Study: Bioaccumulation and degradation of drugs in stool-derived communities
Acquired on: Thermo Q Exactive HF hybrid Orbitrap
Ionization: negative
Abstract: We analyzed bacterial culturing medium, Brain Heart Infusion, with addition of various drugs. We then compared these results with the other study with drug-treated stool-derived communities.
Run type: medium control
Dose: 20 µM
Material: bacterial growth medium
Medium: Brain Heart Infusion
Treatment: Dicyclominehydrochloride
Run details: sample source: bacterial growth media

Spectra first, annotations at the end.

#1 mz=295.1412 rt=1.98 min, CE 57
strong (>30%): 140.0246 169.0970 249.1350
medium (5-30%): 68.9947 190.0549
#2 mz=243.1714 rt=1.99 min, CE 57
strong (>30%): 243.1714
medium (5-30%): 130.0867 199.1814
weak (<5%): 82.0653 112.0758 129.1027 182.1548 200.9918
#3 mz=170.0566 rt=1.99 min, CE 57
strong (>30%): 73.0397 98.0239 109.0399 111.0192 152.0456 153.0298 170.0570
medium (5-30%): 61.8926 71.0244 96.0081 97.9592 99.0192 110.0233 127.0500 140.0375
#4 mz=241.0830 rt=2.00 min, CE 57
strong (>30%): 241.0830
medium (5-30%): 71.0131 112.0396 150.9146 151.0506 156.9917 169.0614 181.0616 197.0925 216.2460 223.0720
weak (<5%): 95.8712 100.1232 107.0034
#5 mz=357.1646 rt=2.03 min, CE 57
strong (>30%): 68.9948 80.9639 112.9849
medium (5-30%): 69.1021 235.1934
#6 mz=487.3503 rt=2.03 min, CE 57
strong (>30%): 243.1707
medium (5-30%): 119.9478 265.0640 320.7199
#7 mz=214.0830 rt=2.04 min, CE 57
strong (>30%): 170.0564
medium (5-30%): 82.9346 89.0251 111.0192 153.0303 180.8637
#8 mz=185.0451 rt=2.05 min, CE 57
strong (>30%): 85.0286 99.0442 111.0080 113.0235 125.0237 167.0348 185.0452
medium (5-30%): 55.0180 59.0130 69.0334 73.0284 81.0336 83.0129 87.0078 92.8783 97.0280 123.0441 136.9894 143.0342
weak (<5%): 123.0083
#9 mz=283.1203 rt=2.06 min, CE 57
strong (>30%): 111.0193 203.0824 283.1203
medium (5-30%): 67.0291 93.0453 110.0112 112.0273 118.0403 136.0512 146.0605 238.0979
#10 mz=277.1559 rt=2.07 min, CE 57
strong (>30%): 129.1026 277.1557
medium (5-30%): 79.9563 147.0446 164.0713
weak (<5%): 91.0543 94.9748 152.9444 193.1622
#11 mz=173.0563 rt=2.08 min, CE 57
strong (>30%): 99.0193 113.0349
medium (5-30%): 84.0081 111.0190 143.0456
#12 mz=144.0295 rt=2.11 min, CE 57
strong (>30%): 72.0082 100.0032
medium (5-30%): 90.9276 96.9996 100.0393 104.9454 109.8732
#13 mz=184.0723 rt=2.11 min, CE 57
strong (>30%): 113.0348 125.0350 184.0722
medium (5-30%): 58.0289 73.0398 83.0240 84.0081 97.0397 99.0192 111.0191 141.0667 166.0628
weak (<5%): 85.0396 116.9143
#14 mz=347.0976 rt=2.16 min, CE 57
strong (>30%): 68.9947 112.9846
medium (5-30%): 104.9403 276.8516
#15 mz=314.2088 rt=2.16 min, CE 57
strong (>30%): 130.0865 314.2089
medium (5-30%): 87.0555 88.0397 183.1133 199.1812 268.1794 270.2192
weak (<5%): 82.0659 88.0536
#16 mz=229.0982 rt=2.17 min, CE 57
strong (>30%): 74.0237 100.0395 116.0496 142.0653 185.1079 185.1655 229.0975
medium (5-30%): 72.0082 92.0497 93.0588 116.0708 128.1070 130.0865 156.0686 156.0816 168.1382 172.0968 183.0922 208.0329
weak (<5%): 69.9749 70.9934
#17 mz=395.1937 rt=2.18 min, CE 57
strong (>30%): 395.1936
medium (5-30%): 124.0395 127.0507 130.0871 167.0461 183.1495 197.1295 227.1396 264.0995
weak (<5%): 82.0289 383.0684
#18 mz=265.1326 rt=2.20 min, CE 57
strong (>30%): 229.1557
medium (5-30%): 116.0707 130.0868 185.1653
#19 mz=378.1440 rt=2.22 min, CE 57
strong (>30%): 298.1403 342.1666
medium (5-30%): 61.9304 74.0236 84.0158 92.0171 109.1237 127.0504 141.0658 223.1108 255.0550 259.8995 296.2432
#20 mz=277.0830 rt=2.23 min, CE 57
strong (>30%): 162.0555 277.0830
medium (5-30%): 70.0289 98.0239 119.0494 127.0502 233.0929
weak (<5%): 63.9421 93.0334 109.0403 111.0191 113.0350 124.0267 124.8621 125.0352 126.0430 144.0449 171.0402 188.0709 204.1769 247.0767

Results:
1 (295.1412): The ion is C13H19N4O4-. Class: Carboxylic acids and derivatives. This ion alone may not settle the call.
2 (243.1714): The ion is C12H23N2O3-. Class: Carboxylic acids and derivatives.
3 (170.0566): Main product ions: 153.0298 C6H5N2O3-, 152.0456 C6H6N3O2-, 111.0192 C4H3N2O2-, 109.0399 C5H5N2O-, 98.0239 C4H4NO2-, 73.0397 C2H5N2O-. The ion is C6H8N3O3-. Class: Carboxylic acids and derivatives.
4 (241.0830): The ion is C10H13N2O5-.
5 (357.1646): The ion is C14H24F3N2O5-. Class: Carboxylic acids and derivatives. This ion alone may not settle the call.
6 (487.3503): The ion is C24H47N4O6-. Class: Carboxylic acids and derivatives. This ion alone may not settle the call.
7 (214.0830): C8H12N3O4-; most likely C8H13N3O4 as [M-H]-. No structure assigned.
8 (185.0451): Level 4: C8H9O5-.
9 (283.1203): The ion is C15H15N4O2-. Class: Carboxylic acids and derivatives.
10 (277.1559): Main product ions: 164.0713 C9H10NO2-, 147.0446 C9H7O2-, 129.1026 C6H13N2O-, 91.0543 C7H7-. The ion is C15H21N2O3-. Class: Carboxylic acids and derivatives.
11 (173.0563): The ion is C6H9N2O4-.
12 (144.0295): C5H6NO4-; most likely C5H7NO4 as [M-H]-. No structure assigned.
Candidates for C5H7NO4 [M-H]-, with the chance of each: [(2S,3R)-2-methyl-4-oxooxetan-3-yl]carbamic acid, CC1OC(=O)C1NC(=O)O, p=0.35 | 5-methyl-2-oxo-1,3-oxazolidine-4-carboxylic acid, CC1OC(=O)NC1C(=O)O, p=0.28 | 4-(1-hydroxyethyl)-1,3-oxazolidine-2,5-dione, CC(O)C1NC(=O)OC1=O, p=0.04 | not listed, p=0.33
13 (184.0723): The ion is C7H10N3O3-. Class: Carboxylic acids and derivatives.
14 (347.0976): The ion is C13H16N4NaO6-. This ion alone may not settle the call.
15 (314.2088): C15H28N3O4-; most likely C15H29N3O4 as [M-H]-. No structure assigned.
Candidates for C15H29N3O4 [M-H]-, with the chance of each: Ala-Leu-Leu, CC(C)CC(NC(=O)C(CC(C)C)NC(=O)C(C)N)C(=O)O, p=0.20 | Ala-Ile-Ile, CCC(C)C(NC(=O)C(NC(=O)C(C)N)C(C)CC)C(=O)O, p=0.07 | Ala-Leu-Ile, CCC(C)C(NC(=O)C(CC(C)C)NC(=O)C(C)N)C(=O)O, p=0.07 | Ala-Ile-Leu, CCC(C)C(NC(=O)C(C)N)C(=O)NC(CC(C)C)C(=O)O, p=0.06 | not listed, p=0.60
16 (229.0982): The ion is C13H13N2O2-. Class: Harmala alkaloids.
17 (395.1937): C18H27N4O6-; most likely C18H28N4O6 as [M-H]-. No structure assigned. Class: Polypeptides.
Candidates for C18H28N4O6 [M-H]-, with the chance of each: CCC(C)C(NC(=O)C1CCCN1C(=O)CNC(=O)C1CCC(=O)N1)C(=O)O (in silico), p=0.09 | CC(C)CC(NC(=O)C1CCCN1C(=O)CNC(=O)C1CCC(=O)N1)C(=O)O (in silico), p=0.07 | not listed, p=0.84
18 (265.1326): C11H22ClN2O3-; most likely C11H22N2O3 as [M+Cl]-. No structure assigned. Class: Carboxylic acids and derivatives.
Candidates for C11H22N2O3 [M+Cl]-, with the chance of each: Valylleucine, CC(C)CC(NC(=O)C(N)C(C)C)C(=O)O, p=0.27 | ValylIsoleucine, CCC(C)C(NC(=O)C(N)C(C)C)C(=O)O, p=0.14 | Leucylvaline, CC(C)CC(N)C(=O)NC(C(=O)O)C(C)C, p=0.04 | not listed, p=0.55
19 (378.1440): C15H25ClN3O6-; most likely C15H25N3O6 as [M+Cl]-. No structure assigned. This ion alone may not settle the call.
20 (277.0830): C13H13N2O5-; most likely C13H14N2O5 as [M-H]-. No structure assigned. Class: Carboxylic acids and derivatives.
Candidates for C13H14N2O5 [M-H]-, with the chance of each: O=C(O)CC1NC(=O)C(Cc2ccc(O)cc2)NC1=O (in silico), p=0.18 | not listed, p=0.82
